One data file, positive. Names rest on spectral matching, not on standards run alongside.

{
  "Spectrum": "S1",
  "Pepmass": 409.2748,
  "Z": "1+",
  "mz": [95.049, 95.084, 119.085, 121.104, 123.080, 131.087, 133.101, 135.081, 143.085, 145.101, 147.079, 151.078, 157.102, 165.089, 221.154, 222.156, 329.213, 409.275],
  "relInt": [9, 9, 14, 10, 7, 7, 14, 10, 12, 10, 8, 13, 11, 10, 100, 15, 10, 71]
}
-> The ion is C27H37O3+. Estimated probability 0.93. Elutes at 493 s.
Annotated peaks: 409.275 precursor; 221.154 C14H21O2+; 157.102 C12H13+; 145.101 C11H13+; 143.085 C11H11+; 135.081 C9H11O+; 133.101 C10H13+; 123.080 C8H11O+; 119.085 C9H11+; 95.049 C6H7O+

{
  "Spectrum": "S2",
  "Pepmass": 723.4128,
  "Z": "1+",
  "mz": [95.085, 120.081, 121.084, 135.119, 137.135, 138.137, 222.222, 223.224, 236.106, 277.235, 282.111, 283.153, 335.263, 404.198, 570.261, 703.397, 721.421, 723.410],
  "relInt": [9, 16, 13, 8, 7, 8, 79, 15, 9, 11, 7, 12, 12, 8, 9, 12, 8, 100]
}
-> Best formula C41H51FN8O3 as [M+H]+; not identified further. Elutes at 508 s.
Annotated peaks: 723.410 precursor; 570.261 C31H33FN7O3+; 283.153 C11H19N6O3+; 277.235 C11H29N6O2+; 222.222 C15H28N+; 135.119 C7H16FO+; 120.081 C8H10N+; 95.085 C7H11+

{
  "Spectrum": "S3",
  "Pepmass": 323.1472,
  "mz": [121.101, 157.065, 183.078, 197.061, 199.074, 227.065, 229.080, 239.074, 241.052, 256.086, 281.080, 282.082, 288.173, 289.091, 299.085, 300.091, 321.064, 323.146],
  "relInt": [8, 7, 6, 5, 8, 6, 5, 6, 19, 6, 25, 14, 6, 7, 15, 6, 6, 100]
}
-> Unknown. Elutes at 509 s.

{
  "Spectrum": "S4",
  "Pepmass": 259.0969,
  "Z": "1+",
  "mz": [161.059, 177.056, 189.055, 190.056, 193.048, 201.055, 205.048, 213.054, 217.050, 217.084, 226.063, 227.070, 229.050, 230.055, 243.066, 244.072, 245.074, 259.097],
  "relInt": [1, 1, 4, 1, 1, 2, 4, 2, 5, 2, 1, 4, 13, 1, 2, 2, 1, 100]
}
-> The ion is C15H15O4+. Estimated probability 1.00. Elutes at 512 s.
Annotated peaks: 259.097 precursor; 244.072 C14H12O4+•; 243.066 C14H11O4+ (loss of CH4); 229.050 C13H9O4+ (loss of C2H6); 227.070 C14H11O3+ (loss of CH4O); 217.050 C12H9O4+ (loss of C3H6); 213.054 C13H9O3+ (loss of C2H6O); 205.048 C11H9O4+ (loss of C4H6); 201.055 C12H9O3+ (loss of C3H6O); 189.055 C11H9O3+ (loss of C4H6O); 177.056 C10H9O3+ (loss of C5H6O); 161.059 C10H9O2+ (loss of C5H6O2)

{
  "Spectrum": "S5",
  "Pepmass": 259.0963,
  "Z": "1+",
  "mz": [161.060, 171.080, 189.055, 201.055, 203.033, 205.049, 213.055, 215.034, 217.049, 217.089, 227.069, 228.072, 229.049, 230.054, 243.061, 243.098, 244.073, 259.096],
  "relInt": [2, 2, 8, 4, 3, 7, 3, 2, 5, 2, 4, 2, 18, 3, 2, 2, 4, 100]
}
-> The ion is C15H15O4+. Class: Coumarins and derivatives. Estimated probability 1.00. Elutes at 513 s.
Annotated peaks: 259.096 precursor; 244.073 C14H12O4+•; 229.049 C13H9O4+ (loss of C2H6); 217.049 C12H9O4+ (loss of C3H6); 215.034 C12H7O4+ (loss of C3H8); 213.055 C13H9O3+ (loss of C2H6O); 205.049 C11H9O4+ (loss of C4H6); 201.055 C12H9O3+ (loss of C3H6O); 189.055 C11H9O3+ (loss of C4H6O); 171.080 C12H11O+ (loss of C3H4O3); 161.060 C10H9O2+ (loss of C5H6O2)

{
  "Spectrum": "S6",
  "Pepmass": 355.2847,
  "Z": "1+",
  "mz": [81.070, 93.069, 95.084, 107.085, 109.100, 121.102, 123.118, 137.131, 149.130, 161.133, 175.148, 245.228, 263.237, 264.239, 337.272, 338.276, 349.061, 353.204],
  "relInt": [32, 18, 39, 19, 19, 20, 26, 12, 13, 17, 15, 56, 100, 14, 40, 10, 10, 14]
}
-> Level 3: C21H38O4 | [M+H]+ | MG 18:2 or isomer. Compound class: monoacylglycerol. Elutes at 518 s.
Annotated peaks: 337.272 C21H37O3+ (loss of H2O); 263.237 C18H31O+ (loss of C3H8O3); 245.228 C18H29+; 175.148 C13H19+; 161.133 C12H17+; 123.118 C9H15+; 121.102 C9H13+; 109.100 C8H13+; 107.085 C8H11+; 93.069 C7H9+; 81.070 C6H9+

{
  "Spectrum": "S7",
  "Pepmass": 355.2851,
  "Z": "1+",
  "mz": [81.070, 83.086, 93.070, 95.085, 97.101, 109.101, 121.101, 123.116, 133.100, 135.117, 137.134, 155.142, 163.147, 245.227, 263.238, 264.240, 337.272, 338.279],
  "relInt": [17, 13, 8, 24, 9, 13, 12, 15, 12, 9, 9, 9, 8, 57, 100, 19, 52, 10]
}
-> [M+H]+ of MG 18:2, C21H38O4; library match, given at the level the spectrum supports. Elutes at 519 s.
Annotated peaks: 337.272 C21H37O3+ (loss of H2O); 263.238 C18H31O+ (loss of C3H8O3); 245.227 C18H29+; 163.147 C12H19+; 155.142 C10H19O+; 135.117 C10H15+; 123.116 C9H15+; 121.101 C9H13+; 109.101 C8H13+; 97.101 C7H13+; 95.085 C7H11+; 93.070 C7H9+; 83.086 C6H11+; 81.070 C6H9+

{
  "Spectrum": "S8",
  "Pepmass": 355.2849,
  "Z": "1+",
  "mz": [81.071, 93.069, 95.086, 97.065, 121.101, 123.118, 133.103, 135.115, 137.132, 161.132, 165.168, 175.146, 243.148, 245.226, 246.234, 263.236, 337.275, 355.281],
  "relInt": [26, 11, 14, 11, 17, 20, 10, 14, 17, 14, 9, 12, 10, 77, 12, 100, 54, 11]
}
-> Tentative: MG 18:2 (C21H38O4, [M+H]+). Belongs to monoacylglycerol. Elutes at 520 s.
Annotated peaks: 355.281 precursor; 337.275 C21H37O3+ (loss of H2O); 263.236 C18H31O+ (loss of C3H8O3); 245.226 C18H29+; 161.132 C12H17+; 137.132 C10H17+; 121.101 C9H13+; 97.065 C6H9O+; 95.086 C7H11+; 93.069 C7H9+; 81.071 C6H9+

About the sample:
Source: Citrus sinensis
Mass spectrometer: maXis 4G
Preparation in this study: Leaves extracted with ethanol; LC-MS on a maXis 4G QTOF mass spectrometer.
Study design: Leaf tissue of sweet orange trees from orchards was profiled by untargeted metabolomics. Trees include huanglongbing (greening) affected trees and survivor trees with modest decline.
Extract: ethanol
Material: leaf
Method: maXis 4G LC-MS
Study: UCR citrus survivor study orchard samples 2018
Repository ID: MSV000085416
